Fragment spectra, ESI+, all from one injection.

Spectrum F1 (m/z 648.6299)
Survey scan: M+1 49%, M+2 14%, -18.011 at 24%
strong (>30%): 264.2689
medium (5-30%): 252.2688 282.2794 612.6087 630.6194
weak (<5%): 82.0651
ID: Fragments are those of a ceramide. Mass fits Cer 18:1;O2/24:1, C42H81NO3, as [M+H]+. Observed at 9.9 min. CE 35.
Assigned peaks: 252.2688 = C17H34N+; 264.2689 = C18H34N+; 282.2794 = C18H36NO+; 612.6087 = C42H78NO+ (2 H2O lost); 630.6194 = C42H80NO2+ (H2O lost)

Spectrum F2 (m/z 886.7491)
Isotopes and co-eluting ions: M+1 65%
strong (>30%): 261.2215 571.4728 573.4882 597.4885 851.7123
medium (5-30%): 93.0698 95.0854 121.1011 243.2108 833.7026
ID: Likely formula C55H96O7 ([M+NH4]+, ion C55H100NO7+). Observed at 9.6 min. CE 35.
Assigned peaks: 93.0698 = C7H9+; 95.0854 = C7H11+; 121.1011 = C9H13+; 243.2108 = C18H27+; 261.2215 = C18H29O+; 571.4728 = C37H63O4+; 573.4882 = C37H65O4+; 597.4885 = C39H65O4+; 833.7026 = C55H93O5+ (2 H2O + NH3 lost); 851.7123 = C55H95O6+ (H2O + NH3 lost)

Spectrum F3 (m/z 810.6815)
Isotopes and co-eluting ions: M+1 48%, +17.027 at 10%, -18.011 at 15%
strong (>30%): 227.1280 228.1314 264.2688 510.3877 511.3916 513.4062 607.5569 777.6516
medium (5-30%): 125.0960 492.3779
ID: HexCer 18:1;O2/24:1, C48H91NO8, [M+H]+; hexosylceramide by its class-specific fragments. Double-bond positions are not determined. Observed at 9.8 min. CE 35.
Assigned peaks: 125.0960 = C8H13O+; 227.1280 = C12H19O4+; 264.2688 = C18H34N+

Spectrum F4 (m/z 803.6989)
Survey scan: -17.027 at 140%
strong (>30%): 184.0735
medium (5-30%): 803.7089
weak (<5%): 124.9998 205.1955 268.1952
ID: SM 41:0;O2, C46H95N2O6P, [M+H]+; sphingomyelin by its class-specific fragments. Observed at 9.6 min. CE 35.
Assigned peaks: 124.9998 = C2H6O4P+; 184.0735 = C5H15NO4P+; 803.7089 = C46H96N2O6P+ precursor

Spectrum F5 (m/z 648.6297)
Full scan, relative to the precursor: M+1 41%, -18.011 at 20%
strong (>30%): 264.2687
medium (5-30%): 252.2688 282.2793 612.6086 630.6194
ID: Head-group and chain ions give ceramide: Cer 18:1;O2/24:1, C42H81NO3, [M+H]+. Double-bond positions are not determined. Observed at 9.8 min. CE 35.
Assigned peaks: 252.2688 = C17H34N+; 264.2687 = C18H34N+; 282.2793 = C18H36NO+; 612.6086 = C42H78NO+ (2 H2O lost); 630.6194 = C42H80NO2+ (H2O lost)

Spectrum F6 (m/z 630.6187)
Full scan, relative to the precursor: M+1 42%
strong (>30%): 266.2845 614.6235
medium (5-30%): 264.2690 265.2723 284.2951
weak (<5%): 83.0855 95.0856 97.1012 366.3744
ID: Ion formula C42H80NO2+; adduct and structure open. Observed at 9.9 min. CE 35.
Assigned peaks: 83.0855 = C6H11+; 95.0856 = C7H11+; 97.1012 = C7H13+; 264.2690 = C18H34N+; 266.2845 = C18H36N+; 284.2951 = C18H38NO+

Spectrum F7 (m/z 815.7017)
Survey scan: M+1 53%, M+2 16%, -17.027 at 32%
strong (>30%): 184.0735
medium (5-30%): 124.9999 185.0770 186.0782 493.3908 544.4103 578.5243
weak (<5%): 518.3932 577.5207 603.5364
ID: Level 3: SM 42:1;O2 | C47H95N2O6P | [M+H]+. Observed at 9.6 min. CE 35.
Assigned peaks: 124.9999 = C2H6O4P+; 184.0735 = C5H15NO4P+; 544.4103 = C30H59NO5P+

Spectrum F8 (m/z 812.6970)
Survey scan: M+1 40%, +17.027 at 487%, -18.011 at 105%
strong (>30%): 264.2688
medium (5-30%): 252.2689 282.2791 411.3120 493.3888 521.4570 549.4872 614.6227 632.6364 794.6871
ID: hexosylceramide; HexCer 18:1;O2/24:0; C48H93NO8; [M+H]+. Observed at 9.9 min. CE 35.
Assigned peaks: 252.2689 = C17H34N+; 264.2688 = C18H34N+; 282.2791 = C18H36NO+; 411.3120 = C27H41NO2+•; 521.4570 = C33H61O4+; 549.4872 = C35H65O4+; 614.6227 = C42H80NO+; 794.6871 = C48H92NO7+ (H2O lost)

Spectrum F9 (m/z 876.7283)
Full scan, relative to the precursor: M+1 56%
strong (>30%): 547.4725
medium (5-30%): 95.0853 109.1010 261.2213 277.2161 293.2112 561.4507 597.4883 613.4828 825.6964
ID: Tentative composition C53H98NO8+. Observed at 9.6 min. CE 35.
Assigned peaks: 95.0853 = C7H11+; 109.1010 = C8H13+; 261.2213 = C18H29O+; 277.2161 = C18H29O2+; 293.2112 = C18H29O3+; 547.4725 = C35H63O4+; 561.4507 = C35H61O5+

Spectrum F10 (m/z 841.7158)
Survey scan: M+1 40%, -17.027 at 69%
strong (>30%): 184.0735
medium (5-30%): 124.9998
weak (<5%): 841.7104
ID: Lipid SM 44:2;O2 (C49H97N2O6P, [M+H]+); chains and positions are not fixed. Observed at 9.6 min. CE 35.
Assigned peaks: 124.9998 = C2H6O4P+; 184.0735 = C5H15NO4P+; 841.7104 = C49H98N2O6P+ precursor

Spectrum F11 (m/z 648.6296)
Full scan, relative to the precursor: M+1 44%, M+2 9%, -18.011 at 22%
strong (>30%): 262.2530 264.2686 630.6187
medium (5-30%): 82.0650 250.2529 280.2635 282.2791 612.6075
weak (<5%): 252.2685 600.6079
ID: Fragments are those of a ceramide. Mass fits Cer 42:2;O2, C42H81NO3, as [M+H]+. Observed at 10.0 min. CE 35.
Assigned peaks: 82.0650 = C5H8N+; 250.2529 = C17H32N+; 252.2685 = C17H34N+; 262.2530 = C18H32N+; 264.2686 = C18H34N+; 280.2635 = C18H34NO+; 282.2791 = C18H36NO+; 612.6075 = C42H78NO+ (2 H2O lost); 630.6187 = C42H80NO2+ (H2O lost)

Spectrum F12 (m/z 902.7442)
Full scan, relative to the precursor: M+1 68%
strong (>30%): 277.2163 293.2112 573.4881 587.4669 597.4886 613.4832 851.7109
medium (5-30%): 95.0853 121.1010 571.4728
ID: Likely formula C55H96O8 ([M+NH4]+, ion C55H100NO8+). Observed at 9.6 min. CE 35.
Assigned peaks: 95.0853 = C7H11+; 121.1010 = C9H13+; 277.2163 = C18H29O2+; 293.2112 = C18H29O3+; 571.4728 = C37H63O4+; 573.4881 = C37H65O4+; 587.4669 = C37H63O5+; 597.4886 = C39H65O4+; 613.4832 = C39H65O5+

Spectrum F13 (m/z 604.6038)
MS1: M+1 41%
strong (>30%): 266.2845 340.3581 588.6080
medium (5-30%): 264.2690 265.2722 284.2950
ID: Ion formula C40H78NO2+; adduct and structure open. Observed at 10.0 min. CE 35.
Assigned peaks: 264.2690 = C18H34N+; 266.2845 = C18H36N+; 284.2950 = C18H38NO+; 340.3581 = C22H46NO+

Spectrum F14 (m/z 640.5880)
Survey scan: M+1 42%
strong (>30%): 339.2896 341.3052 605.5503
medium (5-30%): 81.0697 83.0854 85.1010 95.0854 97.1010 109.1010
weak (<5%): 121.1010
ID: [M+NH4]+ of DG 18:0_18:1, C39H74O5 (rule-based lipid annotation). Observed at 9.8 min. CE 35.
Assigned peaks: 81.0697 = C6H9+; 83.0854 = C6H11+; 85.1010 = C6H13+; 95.0854 = C7H11+; 97.1010 = C7H13+; 109.1010 = C8H13+; 121.1010 = C9H13+; 339.2896 = C21H39O3+; 341.3052 = C21H41O3+; 605.5503 = C39H73O4+ (H2O + NH3 lost)

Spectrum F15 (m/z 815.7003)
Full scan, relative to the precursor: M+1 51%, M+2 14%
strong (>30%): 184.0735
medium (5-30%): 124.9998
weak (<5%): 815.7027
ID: Likely formula C47H95N2O6P ([M+H]+, ion C47H96N2O6P+). Observed at 9.7 min. CE 35.
Assigned peaks: 124.9998 = C2H6O4P+; 184.0735 = C5H15NO4P+; 815.7027 = C47H96N2O6P+ precursor

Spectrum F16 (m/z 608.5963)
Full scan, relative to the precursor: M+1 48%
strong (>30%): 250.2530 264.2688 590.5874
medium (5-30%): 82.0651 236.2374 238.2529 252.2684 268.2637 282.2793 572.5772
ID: ceramide; Cer 39:1;O2; C39H77NO3; [M+H]+. Observed at 9.6 min. CE 35.
Assigned peaks: 82.0651 = C5H8N+; 236.2374 = C16H30N+; 238.2529 = C16H32N+; 250.2530 = C17H32N+; 252.2684 = C17H34N+; 264.2688 = C18H34N+; 268.2637 = C17H34NO+; 282.2793 = C18H36NO+; 572.5772 = C39H74NO+ (2 H2O lost); 590.5874 = C39H76NO2+ (H2O lost)

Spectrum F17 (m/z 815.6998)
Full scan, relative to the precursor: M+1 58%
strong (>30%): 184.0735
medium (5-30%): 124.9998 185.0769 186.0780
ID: Fragments are those of a sphingomyelin. Mass fits SM 42:1;O2, C47H95N2O6P, as [M+H]+. Observed at 9.8 min. CE 35.
Assigned peaks: 124.9998 = C2H6O4P+; 184.0735 = C5H15NO4P+

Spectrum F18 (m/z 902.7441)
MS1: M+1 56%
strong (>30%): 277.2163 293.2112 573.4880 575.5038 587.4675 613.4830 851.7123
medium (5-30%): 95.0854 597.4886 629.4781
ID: Likely formula C55H96O8 ([M+NH4]+, ion C55H100NO8+). Observed at 9.6 min. CE 35.
Assigned peaks: 95.0854 = C7H11+; 277.2163 = C18H29O2+; 293.2112 = C18H29O3+; 573.4880 = C37H65O4+; 575.5038 = C37H67O4+; 587.4675 = C37H63O5+; 597.4886 = C39H65O4+; 613.4830 = C39H65O5+; 629.4781 = C39H65O6+

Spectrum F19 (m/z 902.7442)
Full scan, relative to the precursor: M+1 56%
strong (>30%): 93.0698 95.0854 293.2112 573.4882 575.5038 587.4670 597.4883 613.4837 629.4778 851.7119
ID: Likely formula C55H96O8 ([M+NH4]+, ion C55H100NO8+). Observed at 9.7 min. CE 35.
Assigned peaks: 93.0698 = C7H9+; 95.0854 = C7H11+; 293.2112 = C18H29O3+; 573.4882 = C37H65O4+; 575.5038 = C37H67O4+; 587.4670 = C37H63O5+; 597.4883 = C39H65O4+; 613.4837 = C39H65O5+; 629.4778 = C39H65O6+

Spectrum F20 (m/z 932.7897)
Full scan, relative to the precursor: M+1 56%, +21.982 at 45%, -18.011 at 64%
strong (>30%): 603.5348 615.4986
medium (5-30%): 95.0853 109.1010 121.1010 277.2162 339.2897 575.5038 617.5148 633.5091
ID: Tentative composition C57H106NO8+. Observed at 9.9 min. CE 35.
Assigned peaks: 95.0853 = C7H11+; 109.1010 = C8H13+; 121.1010 = C9H13+; 277.2162 = C18H29O2+; 339.2897 = C21H39O3+; 575.5038 = C37H67O4+; 603.5348 = C39H71O4+; 615.4986 = C39H67O5+; 617.5148 = C39H69O5+; 633.5091 = C39H69O6+

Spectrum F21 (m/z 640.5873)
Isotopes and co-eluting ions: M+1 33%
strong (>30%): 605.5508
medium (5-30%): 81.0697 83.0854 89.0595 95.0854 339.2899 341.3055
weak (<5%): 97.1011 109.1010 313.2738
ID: diacylglycerol; DG 18:0_18:1; C39H74O5; [M+NH4]+. Chain lengths come from the fragments; sn-positions and double-bond positions are open. Observed at 9.7 min. CE 35.
Assigned peaks: 81.0697 = C6H9+; 83.0854 = C6H11+; 95.0854 = C7H11+; 97.1011 = C7H13+; 109.1010 = C8H13+; 339.2899 = C21H39O3+; 341.3055 = C21H41O3+; 605.5508 = C39H73O4+ (H2O + NH3 lost)

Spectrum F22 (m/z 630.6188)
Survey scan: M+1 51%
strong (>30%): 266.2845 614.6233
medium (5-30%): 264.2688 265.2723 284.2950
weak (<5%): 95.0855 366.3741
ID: Ion formula C42H80NO2+; adduct and structure open. Observed at 9.8 min. CE 35.
Assigned peaks: 264.2688 = C18H34N+; 266.2845 = C18H36N+; 284.2950 = C18H38NO+; 366.3741 = C24H48NO+

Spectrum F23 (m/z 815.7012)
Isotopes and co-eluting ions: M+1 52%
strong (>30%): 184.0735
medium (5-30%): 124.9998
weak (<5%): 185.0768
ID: Likely formula C47H95N2O6P ([M+H]+, ion C47H96N2O6P+). Observed at 9.8 min. CE 35.
Assigned peaks: 124.9998 = C2H6O4P+; 184.0735 = C5H15NO4P+

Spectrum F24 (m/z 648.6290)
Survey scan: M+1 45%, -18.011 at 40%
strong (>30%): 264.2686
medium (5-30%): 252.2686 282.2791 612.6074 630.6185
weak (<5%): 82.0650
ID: Cer 18:1;O2/24:1, C42H81NO3, [M+H]+; ceramide by its class-specific fragments. Double-bond positions are not determined. Observed at 9.8 min. CE 35.
Assigned peaks: 252.2686 = C17H34N+; 264.2686 = C18H34N+; 282.2791 = C18H36NO+; 612.6074 = C42H78NO+ (2 H2O lost); 630.6185 = C42H80NO2+ (H2O lost)

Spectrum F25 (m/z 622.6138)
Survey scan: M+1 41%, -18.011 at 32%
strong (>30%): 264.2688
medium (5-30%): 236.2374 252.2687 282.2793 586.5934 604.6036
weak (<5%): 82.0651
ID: Lipid: Cer 18:1;O2/22:0 (C40H79NO3, [M+H]+). Observed at 10.0 min. CE 35.
Assigned peaks: 236.2374 = C16H30N+; 252.2687 = C17H34N+; 264.2688 = C18H34N+; 282.2793 = C18H36NO+; 586.5934 = C40H76NO+ (2 H2O lost); 604.6036 = C40H78NO2+ (H2O lost)

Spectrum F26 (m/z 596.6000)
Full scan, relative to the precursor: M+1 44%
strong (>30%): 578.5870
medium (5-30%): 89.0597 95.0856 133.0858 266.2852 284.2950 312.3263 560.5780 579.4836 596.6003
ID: Likely formula C38H77NO3 ([M+H]+, ion C38H78NO3+). Observed at 9.6 min. CE 35.
Assigned peaks: 95.0856 = C7H11+; 284.2950 = C18H38NO+; 312.3263 = C20H42NO+; 560.5780 = C38H74NO+ (2 H2O lost); 578.5870 = C38H76NO2+ (H2O lost); 596.6003 = C38H78NO3+ precursor

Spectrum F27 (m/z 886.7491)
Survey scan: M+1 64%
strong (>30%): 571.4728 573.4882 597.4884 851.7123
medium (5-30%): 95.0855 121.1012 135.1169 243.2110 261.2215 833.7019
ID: Likely formula C55H96O7 ([M+NH4]+, ion C55H100NO7+). Likely class: Glycerolipids. Observed at 9.7 min. CE 35.
Assigned peaks: 95.0855 = C7H11+; 121.1012 = C9H13+; 135.1169 = C10H15+; 243.2110 = C18H27+; 261.2215 = C18H29O+; 571.4728 = C37H63O4+; 573.4882 = C37H65O4+; 597.4884 = C39H65O4+; 833.7019 = C55H93O5+ (2 H2O + NH3 lost); 851.7123 = C55H95O6+ (H2O + NH3 lost)

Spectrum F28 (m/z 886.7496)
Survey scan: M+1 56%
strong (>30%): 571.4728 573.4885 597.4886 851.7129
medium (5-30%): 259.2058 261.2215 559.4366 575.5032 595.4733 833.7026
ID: Likely formula C55H96O7 ([M+NH4]+, ion C55H100NO7+). Observed at 9.8 min. CE 35.
Assigned peaks: 259.2058 = C18H27O+; 261.2215 = C18H29O+; 559.4366 = C35H59O5+; 571.4728 = C37H63O4+; 573.4885 = C37H65O4+; 575.5032 = C37H67O4+; 597.4886 = C39H65O4+; 833.7026 = C55H93O5+ (2 H2O + NH3 lost); 851.7129 = C55H95O6+ (H2O + NH3 lost)

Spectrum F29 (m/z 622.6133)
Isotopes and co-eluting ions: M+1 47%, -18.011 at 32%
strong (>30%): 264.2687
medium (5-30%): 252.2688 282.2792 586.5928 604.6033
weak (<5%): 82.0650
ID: Lipid: Cer 18:1;O2/22:0 (C40H79NO3, [M+H]+). Double-bond positions are not determined. Observed at 9.9 min. CE 35.
Assigned peaks: 252.2688 = C17H34N+; 264.2687 = C18H34N+; 282.2792 = C18H36NO+; 586.5928 = C40H76NO+ (2 H2O lost); 604.6033 = C40H78NO2+ (H2O lost)

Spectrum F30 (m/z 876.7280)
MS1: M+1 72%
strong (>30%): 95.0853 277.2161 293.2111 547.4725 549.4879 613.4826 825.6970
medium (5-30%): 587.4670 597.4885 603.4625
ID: Tentative composition C53H98NO8+. Observed at 9.7 min. CE 35.
Assigned peaks: 95.0853 = C7H11+; 277.2161 = C18H29O2+; 293.2111 = C18H29O3+; 547.4725 = C35H63O4+; 549.4879 = C35H65O4+; 587.4670 = C37H63O5+; 603.4625 = C37H63O6+

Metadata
Organism: Homo sapiens
MS platform: Obitrap ID-X Tribrid
Study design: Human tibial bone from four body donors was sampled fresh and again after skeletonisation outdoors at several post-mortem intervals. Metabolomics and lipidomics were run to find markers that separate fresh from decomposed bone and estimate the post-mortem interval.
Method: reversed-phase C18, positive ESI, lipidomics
Clinical group: deceased body donor
Decomposition stage: Fresh
Material: tibial bone
Time: 2-10 days (fresh, pre-placement)
Project: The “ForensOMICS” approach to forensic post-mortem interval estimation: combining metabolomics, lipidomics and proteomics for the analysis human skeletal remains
